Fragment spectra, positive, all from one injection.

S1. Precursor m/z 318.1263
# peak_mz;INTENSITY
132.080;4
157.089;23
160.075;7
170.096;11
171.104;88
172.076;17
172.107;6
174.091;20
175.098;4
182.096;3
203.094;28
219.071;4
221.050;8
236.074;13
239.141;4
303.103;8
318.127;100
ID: Likely formula C16H19N3O2S ([M+H]+, ion C16H20N3O2S+). Class: Naphthalenes. Confidence 0.98. Retention time: 22.0 min.
Peak formulas, by exact mass: m/z 318.127 precursor | m/z 236.074 C12H14NO2S+ (C4H6N2 lost) | m/z 172.076 C11H10NO+ | m/z 170.096 C12H12N+ | m/z 160.075 C10H10NO+ | m/z 132.080 C9H10N+

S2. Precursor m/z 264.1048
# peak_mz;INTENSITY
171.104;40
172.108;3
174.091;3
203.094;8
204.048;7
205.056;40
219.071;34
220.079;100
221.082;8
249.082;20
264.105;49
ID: Likely formula C14H17NO2S ([M+H]+, ion C14H18NO2S+). Class: Naphthalenes. Confidence 0.96. Retention time: 22.0 min.
Peak formulas, by exact mass: m/z 264.105 precursor | m/z 220.079 C12H14NOS+ (C2H4O lost) | m/z 204.048 C11H10NOS+ (C3H8O lost)

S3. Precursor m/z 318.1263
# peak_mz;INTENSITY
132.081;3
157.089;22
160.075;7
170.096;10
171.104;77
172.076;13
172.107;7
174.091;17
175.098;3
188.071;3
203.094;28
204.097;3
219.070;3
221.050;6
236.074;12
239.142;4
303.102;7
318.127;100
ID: Likely formula C16H19N3O2S ([M+H]+, ion C16H20N3O2S+). Class: Naphthalenes. Confidence 0.98. Retention time: 22.0 min.
Peak formulas, by exact mass: m/z 318.127 precursor | m/z 236.074 C12H14NO2S+ (C4H6N2 lost) | m/z 172.076 C11H10NO+ | m/z 170.096 C12H12N+ | m/z 160.075 C10H10NO+

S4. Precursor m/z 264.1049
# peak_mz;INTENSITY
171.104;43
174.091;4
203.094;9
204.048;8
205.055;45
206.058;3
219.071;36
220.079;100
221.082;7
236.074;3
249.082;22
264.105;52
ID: Likely formula C14H17NO2S ([M+H]+, ion C14H18NO2S+). Class: Naphthalenes. Confidence 0.96. Retention time: 22.0 min.
Peak formulas, by exact mass: m/z 264.105 precursor | m/z 220.079 C12H14NOS+ (C2H4O lost) | m/z 204.048 C11H10NOS+ (C3H8O lost)

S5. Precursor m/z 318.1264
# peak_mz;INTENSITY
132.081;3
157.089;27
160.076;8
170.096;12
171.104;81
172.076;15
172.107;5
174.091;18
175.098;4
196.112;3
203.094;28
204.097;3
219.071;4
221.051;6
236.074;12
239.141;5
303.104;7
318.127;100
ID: Likely formula C16H19N3O2S ([M+H]+, ion C16H20N3O2S+). Class: Naphthalenes. Confidence 0.98. Retention time: 22.0 min.
Peak formulas, by exact mass: m/z 318.127 precursor | m/z 236.074 C12H14NO2S+ (C4H6N2 lost) | m/z 172.076 C11H10NO+ | m/z 170.096 C12H12N+ | m/z 160.076 C10H10NO+

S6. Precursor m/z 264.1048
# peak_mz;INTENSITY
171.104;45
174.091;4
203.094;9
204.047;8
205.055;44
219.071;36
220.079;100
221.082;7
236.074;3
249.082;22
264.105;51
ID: Likely formula C14H17NO2S ([M+H]+, ion C14H18NO2S+). Class: Naphthalenes. Confidence 0.96. Retention time: 22.0 min.
Peak formulas, by exact mass: m/z 264.105 precursor | m/z 220.079 C12H14NOS+ (C2H4O lost) | m/z 204.047 C11H10NOS+ (C3H8O lost)

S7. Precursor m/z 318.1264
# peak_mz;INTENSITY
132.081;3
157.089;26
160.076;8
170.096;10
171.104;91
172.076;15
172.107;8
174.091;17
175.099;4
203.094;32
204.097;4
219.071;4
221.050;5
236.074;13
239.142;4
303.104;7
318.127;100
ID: Likely formula C16H19N3O2S ([M+H]+, ion C16H20N3O2S+). Class: Naphthalenes. Confidence 0.98. Retention time: 22.0 min.
Peak formulas, by exact mass: m/z 318.127 precursor | m/z 236.074 C12H14NO2S+ (C4H6N2 lost) | m/z 172.076 C11H10NO+ | m/z 170.096 C12H12N+ | m/z 160.076 C10H10NO+

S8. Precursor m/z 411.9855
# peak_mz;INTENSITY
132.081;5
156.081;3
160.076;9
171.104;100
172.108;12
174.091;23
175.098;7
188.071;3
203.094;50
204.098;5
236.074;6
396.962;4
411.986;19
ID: No confident match or formula. Retention time: 22.0 min.

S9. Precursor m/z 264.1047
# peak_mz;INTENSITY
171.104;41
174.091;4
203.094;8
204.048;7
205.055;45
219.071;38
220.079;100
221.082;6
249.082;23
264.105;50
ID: Likely formula C14H17NO2S ([M+H]+, ion C14H18NO2S+). Class: Naphthalenes. Confidence 0.96. Retention time: 22.0 min.
Peak formulas, by exact mass: m/z 264.105 precursor | m/z 220.079 C12H14NOS+ (C2H4O lost) | m/z 204.048 C11H10NOS+ (C3H8O lost)

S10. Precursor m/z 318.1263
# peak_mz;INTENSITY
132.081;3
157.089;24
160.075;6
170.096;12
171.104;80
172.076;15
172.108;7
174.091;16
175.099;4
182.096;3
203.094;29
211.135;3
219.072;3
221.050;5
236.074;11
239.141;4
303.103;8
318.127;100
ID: Likely formula C16H19N3O2S ([M+H]+, ion C16H20N3O2S+). Class: Naphthalenes. Confidence 0.98. Retention time: 22.0 min.
Peak formulas, by exact mass: m/z 318.127 precursor | m/z 236.074 C12H14NO2S+ (C4H6N2 lost) | m/z 172.076 C11H10NO+ | m/z 170.096 C12H12N+ | m/z 160.075 C10H10NO+ | m/z 132.081 C9H10N+

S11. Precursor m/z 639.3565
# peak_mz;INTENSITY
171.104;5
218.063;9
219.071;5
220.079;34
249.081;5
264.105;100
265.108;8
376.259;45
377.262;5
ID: No confident match or formula. Retention time: 22.0 min.

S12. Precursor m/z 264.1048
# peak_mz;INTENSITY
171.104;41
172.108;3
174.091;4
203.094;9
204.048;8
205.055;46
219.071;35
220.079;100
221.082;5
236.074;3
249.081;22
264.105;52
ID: Likely formula C14H17NO2S ([M+H]+, ion C14H18NO2S+). Class: Naphthalenes. Confidence 0.96. Retention time: 22.0 min.
Peak formulas, by exact mass: m/z 264.105 precursor | m/z 220.079 C12H14NOS+ (C2H4O lost) | m/z 204.048 C11H10NOS+ (C3H8O lost)

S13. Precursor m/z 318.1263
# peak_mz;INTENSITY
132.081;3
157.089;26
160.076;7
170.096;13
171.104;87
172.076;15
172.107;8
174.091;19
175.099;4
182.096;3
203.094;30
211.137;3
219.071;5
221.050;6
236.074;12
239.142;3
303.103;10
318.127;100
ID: Likely formula C16H19N3O2S ([M+H]+, ion C16H20N3O2S+). Class: Naphthalenes. Confidence 0.98. Retention time: 22.0 min.
Peak formulas, by exact mass: m/z 318.127 precursor | m/z 236.074 C12H14NO2S+ (C4H6N2 lost) | m/z 172.076 C11H10NO+ | m/z 170.096 C12H12N+ | m/z 160.076 C10H10NO+

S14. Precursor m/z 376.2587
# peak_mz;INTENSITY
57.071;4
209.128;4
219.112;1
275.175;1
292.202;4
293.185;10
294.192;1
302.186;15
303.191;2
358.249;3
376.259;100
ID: Ion formula C21H34N3O3+; adduct and structure open. Class: Benzene and substituted derivatives. Confidence 0.93. Retention time: 22.0 min.
Peak formulas, by exact mass: m/z 376.259 precursor | m/z 358.249 C21H32N3O2+ (H2O lost) | m/z 302.186 C17H24N3O2+ (C4H10O lost) | m/z 293.185 C16H25N2O3+ (C5H9N lost) | m/z 292.202 C16H26N3O2+ (C5H8O lost) | m/z 275.175 C16H23N2O2+ | m/z 209.128 C11H17N2O2+ | m/z 57.071 C4H9+

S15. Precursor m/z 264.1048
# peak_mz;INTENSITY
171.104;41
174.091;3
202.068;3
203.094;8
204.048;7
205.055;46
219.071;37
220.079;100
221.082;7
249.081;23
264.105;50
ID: Likely formula C14H17NO2S ([M+H]+, ion C14H18NO2S+). Class: Naphthalenes. Confidence 0.97. Retention time: 22.0 min.
Peak formulas, by exact mass: m/z 264.105 precursor | m/z 220.079 C12H14NOS+ (C2H4O lost) | m/z 204.048 C11H10NOS+ (C3H8O lost)

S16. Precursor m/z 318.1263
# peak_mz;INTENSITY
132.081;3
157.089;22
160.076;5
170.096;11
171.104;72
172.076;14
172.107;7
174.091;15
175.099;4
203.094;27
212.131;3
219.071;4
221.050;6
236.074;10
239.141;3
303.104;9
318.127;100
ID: Likely formula C16H19N3O2S ([M+H]+, ion C16H20N3O2S+). Class: Naphthalenes. Confidence 0.98. Retention time: 22.0 min.
Peak formulas, by exact mass: m/z 318.127 precursor | m/z 236.074 C12H14NO2S+ (C4H6N2 lost) | m/z 172.076 C11H10NO+ | m/z 170.096 C12H12N+ | m/z 160.076 C10H10NO+ | m/z 132.081 C9H10N+

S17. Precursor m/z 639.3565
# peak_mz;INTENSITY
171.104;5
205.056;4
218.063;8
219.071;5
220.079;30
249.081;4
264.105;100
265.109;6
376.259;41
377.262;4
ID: Not annotated. Retention time: 22.0 min.

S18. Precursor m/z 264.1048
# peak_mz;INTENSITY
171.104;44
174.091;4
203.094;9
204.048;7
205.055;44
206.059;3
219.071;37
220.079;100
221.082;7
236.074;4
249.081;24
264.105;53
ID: Likely formula C14H17NO2S ([M+H]+, ion C14H18NO2S+). Class: Naphthalenes. Confidence 0.96. Retention time: 22.0 min.
Peak formulas, by exact mass: m/z 264.105 precursor | m/z 220.079 C12H14NOS+ (C2H4O lost) | m/z 204.048 C11H10NOS+ (C3H8O lost)

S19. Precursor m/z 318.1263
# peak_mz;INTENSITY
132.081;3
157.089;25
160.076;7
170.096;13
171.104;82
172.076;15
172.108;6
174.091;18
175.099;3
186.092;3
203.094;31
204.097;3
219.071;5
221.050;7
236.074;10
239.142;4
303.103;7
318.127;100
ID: Likely formula C16H19N3O2S ([M+H]+, ion C16H20N3O2S+). Class: Naphthalenes. Confidence 0.98. Retention time: 22.0 min.
Peak formulas, by exact mass: m/z 318.127 precursor | m/z 236.074 C12H14NO2S+ (C4H6N2 lost) | m/z 186.092 C12H12NO+ | m/z 172.076 C11H10NO+ | m/z 170.096 C12H12N+ | m/z 160.076 C10H10NO+

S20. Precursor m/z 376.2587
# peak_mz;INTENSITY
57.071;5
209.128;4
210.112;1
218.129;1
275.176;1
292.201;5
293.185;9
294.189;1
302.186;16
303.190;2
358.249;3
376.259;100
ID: Ion formula C21H34N3O3+; adduct and structure open. Class: Benzene and substituted derivatives. Confidence 0.93. Retention time: 22.0 min.
Peak formulas, by exact mass: m/z 376.259 precursor | m/z 358.249 C21H32N3O2+ (H2O lost) | m/z 302.186 C17H24N3O2+ (C4H10O lost) | m/z 293.185 C16H25N2O3+ (C5H9N lost) | m/z 292.201 C16H26N3O2+ (C5H8O lost) | m/z 275.176 C16H23N2O2+ | m/z 218.129 C12H16N3O+ | m/z 210.112 C11H16NO3+ | m/z 209.128 C11H17N2O2+ | m/z 57.071 C4H9+

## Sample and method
Source given for the study: environmental samples
Study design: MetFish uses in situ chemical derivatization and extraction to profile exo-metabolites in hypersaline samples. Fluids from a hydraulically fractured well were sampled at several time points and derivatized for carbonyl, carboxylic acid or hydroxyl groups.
Method: carbonyl derivatization
Study: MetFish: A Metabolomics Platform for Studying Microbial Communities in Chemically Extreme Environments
